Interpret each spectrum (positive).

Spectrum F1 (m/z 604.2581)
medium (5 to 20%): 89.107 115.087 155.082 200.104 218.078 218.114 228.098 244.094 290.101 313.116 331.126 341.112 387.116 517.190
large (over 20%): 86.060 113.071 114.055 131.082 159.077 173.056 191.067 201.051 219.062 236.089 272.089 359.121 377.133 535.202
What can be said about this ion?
Composition C23H38N7O12+; not identified further. Another ion of the same compound would help confirm this. Confidence 0.92. tR 55 s.
Peak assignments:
86.060 C4H8NO+
89.107 C4H13N2+
113.071 C5H9N2O+
114.055 C5H8NO2+
115.087 C5H11N2O+
131.082 C5H11N2O2+
155.082 C7H11N2O2+
159.077 C6H11N2O3+
200.104 C8H14N3O3+
201.051 C7H9N2O5+
218.078 C8H8N7O+
228.098 C9H14N3O4+
272.089 C11H10N7O2+
331.126 C12H19N4O7+
359.121 C15H21NO9+•
387.116 C14H19N4O9+
517.190 C19H29N6O11+
535.202 C22H29N7O9+•

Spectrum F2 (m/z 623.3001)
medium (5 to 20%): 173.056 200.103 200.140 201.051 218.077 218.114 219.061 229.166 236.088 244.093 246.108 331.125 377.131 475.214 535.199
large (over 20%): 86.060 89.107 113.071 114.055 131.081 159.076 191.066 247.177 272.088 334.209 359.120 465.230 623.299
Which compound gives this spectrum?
Ion C23H43N8O12+, likely [M+H]+ of C23H42N8O12; structure open. Confidence 0.99. tR 60 s.
Chance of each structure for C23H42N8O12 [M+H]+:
Malleobactin X, NCCCCNC(=O)C(CCCN(O)C=O)NC(=O)C(CO)NC(=O)C(NC(=O)C(N)CCCN(O)C=O)C(O)C(=O)O 18%
Malleobactin B, NCCCCNC(=O)C(CCCN(O)C=O)NC(=O)C(CO)NC(=O)C(NC(=O)C(CCCNO)NC=O)C(O)C(=O)O 15%
other 67%
Peak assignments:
86.060 C4H8NO+
89.107 C4H13N2+
113.071 C5H9N2O+
114.055 C5H8NO2+
131.081 C5H11N2O2+
159.076 C6H11N2O3+
173.056 C6H9N2O4+
191.066 C6H11N2O5+
200.103 C8H14N3O3+
200.140 C9H18N3O2+
201.051 C7H9N2O5+
218.077 C7H12N3O5+
218.114 C8H16N3O4+
219.061 C7H11N2O6+
229.166 C10H21N4O2+
236.088 C7H14N3O6+
244.093 C9H14N3O5+
246.108 C9H16N3O5+
247.177 C10H23N4O3+
272.088 C10H14N3O6+
331.125 C12H19N4O7+
334.209 C13H28N5O5+
377.131 C13H21N4O9+
465.230 C17H33N6O9+
475.214 C18H31N6O9+
535.199 C19H31N6O12+
623.299 C23H43N8O12+ precursor

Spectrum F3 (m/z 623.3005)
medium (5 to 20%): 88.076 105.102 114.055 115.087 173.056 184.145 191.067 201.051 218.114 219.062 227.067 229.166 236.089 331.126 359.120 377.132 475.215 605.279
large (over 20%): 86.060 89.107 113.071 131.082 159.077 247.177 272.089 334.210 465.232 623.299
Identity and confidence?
Ion C23H43N8O12+, likely [M+H]+ of C23H42N8O12; structure open. Confidence 0.99. tR 64 s.
Chance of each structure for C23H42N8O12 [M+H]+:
Malleobactin X, NCCCCNC(=O)C(CCCN(O)C=O)NC(=O)C(CO)NC(=O)C(NC(=O)C(N)CCCN(O)C=O)C(O)C(=O)O 18%
Malleobactin B, NCCCCNC(=O)C(CCCN(O)C=O)NC(=O)C(CO)NC(=O)C(NC(=O)C(CCCNO)NC=O)C(O)C(=O)O 15%
other 67%
Peak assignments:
86.060 C4H8NO+
88.076 C4H10NO+
89.107 C4H13N2+
105.102 C4H13N2O+
113.071 C5H9N2O+
114.055 C5H8NO2+
115.087 C5H11N2O+
131.082 C5H11N2O2+
159.077 C6H11N2O3+
173.056 C6H9N2O4+
184.145 C9H18N3O+
201.051 C7H9N2O5+
229.166 C10H21N4O2+
247.177 C10H23N4O3+
334.210 C13H28N5O5+
359.120 C13H19N4O8+
377.132 C15H23NO10+•
465.232 C17H33N6O9+
475.215 C18H31N6O9+
623.299 C23H43N8O12+ precursor

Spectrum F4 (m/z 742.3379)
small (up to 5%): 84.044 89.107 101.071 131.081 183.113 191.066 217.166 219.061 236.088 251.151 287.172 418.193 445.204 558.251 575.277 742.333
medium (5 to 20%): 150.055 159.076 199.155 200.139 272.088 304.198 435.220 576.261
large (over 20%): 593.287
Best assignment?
C39H45FN7O7+ fits the precursor and fragments; [M+H]+ of C39H44FN7O7. Structure not assigned. tR 69 s.
Peak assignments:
84.044 C4H6NO+
131.081 C5H11N2O2+
150.055 C8H8NO2+
159.076 C6H11N2O3+
199.155 C9H19N4O+
200.139 C9H18N3O2+
304.198 C12H26N5O4+
418.193 C25H25FN3O2+
435.220 C25H28FN4O2+
742.333 C39H45FN7O7+ precursor

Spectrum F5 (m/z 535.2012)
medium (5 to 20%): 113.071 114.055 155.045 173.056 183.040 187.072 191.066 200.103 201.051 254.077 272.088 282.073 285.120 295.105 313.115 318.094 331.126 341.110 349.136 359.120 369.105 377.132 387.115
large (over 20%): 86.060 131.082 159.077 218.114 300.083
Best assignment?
Ion C19H31N6O12+, likely [M+H]+ of C19H30N6O12; structure open. Confidence 0.91. tR 72 s.
Chance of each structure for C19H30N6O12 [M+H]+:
O=CNC(CCCN(O)C=O)C(=O)NC(C(=O)NC(CO)C(=O)NC1CCCN(O)C1=O)C(O)C(=O)O (in silico) 16%
other 84%
Peak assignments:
86.060 C4H8NO+
113.071 C5H9N2O+
114.055 C5H8NO2+
131.082 C5H11N2O2+
155.045 C6H7N2O3+
159.077 C6H11N2O3+
173.056 C6H9N2O4+
183.040 C7H7N2O4+
187.072 C7H11N2O4+
191.066 C6H11N2O5+
200.103 C8H14N3O3+
201.051 C7H9N2O5+
218.114 C8H16N3O4+
254.077 C10H12N3O5+
272.088 C10H14N3O6+
282.073 C11H12N3O6+
285.120 C11H17N4O5+
295.105 C12H15N4O5+
300.083 C11H14N3O7+
313.115 C12H17N4O6+
318.094 C11H16N3O8+
331.126 C12H19N4O7+
341.110 C13H17N4O7+
349.136 C12H21N4O8+
359.120 C13H19N4O8+
369.105 C14H17N4O8+
387.115 C14H19N4O9+

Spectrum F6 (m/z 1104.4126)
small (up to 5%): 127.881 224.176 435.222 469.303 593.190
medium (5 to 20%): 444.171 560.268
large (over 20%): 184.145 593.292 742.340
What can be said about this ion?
Not annotated. tR 79 s.

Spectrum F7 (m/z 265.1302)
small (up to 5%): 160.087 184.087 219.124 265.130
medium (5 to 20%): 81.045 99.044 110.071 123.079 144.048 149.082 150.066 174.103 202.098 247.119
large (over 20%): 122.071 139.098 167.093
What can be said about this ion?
Ion C12H17N4O3+, likely [M+H]+ of C12H16N4O3; structure open. Confidence 0.74. tR 84 s.
Peak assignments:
81.045 C4H5N2+
99.044 C5H7O2+
110.071 C5H8N3+
122.071 C6H8N3+
139.098 C6H11N4+
149.082 C7H9N4+
150.066 C7H8N3O+
160.087 C9H10N3+
167.093 C7H11N4O+
174.103 C10H12N3+
202.098 C11H12N3O+
247.119 C12H15N4O2+
265.130 C12H17N4O3+ precursor

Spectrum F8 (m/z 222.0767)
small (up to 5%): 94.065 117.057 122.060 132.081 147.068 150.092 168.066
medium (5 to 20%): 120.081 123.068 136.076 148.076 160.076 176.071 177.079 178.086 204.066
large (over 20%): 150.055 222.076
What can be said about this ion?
Composition C11H12NO4+; not identified further. Confidence 1.00. tR 86 s.
Peak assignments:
94.065 C6H8N+
120.081 C8H10N+
132.081 C9H10N+
136.076 C8H10NO+
148.076 C9H10NO+
150.055 C8H8NO2+
150.092 C9H12NO+
160.076 C10H10NO+
176.071 C10H10NO2+
177.079 C10H11NO2+•
178.086 C10H12NO2+
204.066 C11H10NO3+
222.076 C11H12NO4+ precursor

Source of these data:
Species: Burkholderia
MS platform: Orbitrap ID-X
Preparation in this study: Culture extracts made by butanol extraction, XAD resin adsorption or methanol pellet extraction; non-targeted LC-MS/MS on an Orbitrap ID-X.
Extract: XAD resin
Method: Orbitrap ID-X LC-MS/MS
Data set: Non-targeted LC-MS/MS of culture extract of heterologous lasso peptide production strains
